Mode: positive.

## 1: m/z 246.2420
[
246.2425,999 <C14H32NO2+ (precursor)>
228.2346,236 <C14H30NO+>
106.0855,77
202.2175,71 <C12H28NO+>
102.0924,63
88.0755,55
167.0242,48
105.0360,43
131.0032,43
149.0102,40
184.2071,39 <C12H26N+>
]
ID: The ion is C14H32NO2+. It comes off at 4.6 min.

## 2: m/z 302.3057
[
302.3053,999 <C18H40NO2+ (precursor)>
284.2953,163 <C18H38NO+>
106.0867,112
88.0773,103
215.0220,68
149.0123,60
102.0935,59
131.0028,48
105.0332,42
258.2769,34 <C16H36NO+>
]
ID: The ion is C18H40NO2+. It comes off at 6.1 min.

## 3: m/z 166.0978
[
124.0870,999 <C6H10N3+>
83.0606,117 <C4H7N2+>
125.0886,103
148.0859,66 <C8H10N3+>
123.0917,62 <C7H11N2+>
107.0612,62 <C6H7N2+>
122.0815,27
]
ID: Likely formula C8H11N3O ([M+H]+, ion C8H12N3O+). Class: Organonitrogen compounds. It comes off at 12.2 min.
Ranked candidates for C8H11N3O [M+H]+: N-(4,6-dimethylpyrimidin-2-yl)acetamide, CC(=O)Nc1nc(C)cc(C)n1: 0.05 | N-(2,5-dimethylpyrimidin-4-yl)acetamide, CC(=O)Nc1nc(C)ncc1C (in silico): 0.05 | something else: 0.90

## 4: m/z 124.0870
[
124.0872,999 <C6H10N3+ (precursor)>
83.0609,299 <C4H7N2+>
107.0614,70 <C6H7N2+>
62.9305,32
122.0931,26
84.0647,25
108.0683,25
110.0829,18
64.9275,16
66.0359,13
106.0630,12
92.0385,11
]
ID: The ion is C6H10N3+. Class: Diazines. It comes off at 12.2 min.

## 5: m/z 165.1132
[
83.0613,999 <C4H7N2+>
148.0868,937 <C8H10N3+>
124.0867,817 <C6H10N3+>
123.0896,533
147.0911,440
165.1128,304 <C8H13N4+ (precursor)>
125.0817,266 <C5H9N4+>
107.0614,246 <C6H7N2+>
149.0902,217
109.0763,210 <C6H9N2+>
121.0774,184 <C7H9N2+>
163.0973,174
122.0786,130
136.0876,117 <C7H10N3+>
]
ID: The ion is C8H13N4+. It comes off at 12.2 min.

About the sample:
Organism: Homo sapiens
Instrument: maXis
Preparation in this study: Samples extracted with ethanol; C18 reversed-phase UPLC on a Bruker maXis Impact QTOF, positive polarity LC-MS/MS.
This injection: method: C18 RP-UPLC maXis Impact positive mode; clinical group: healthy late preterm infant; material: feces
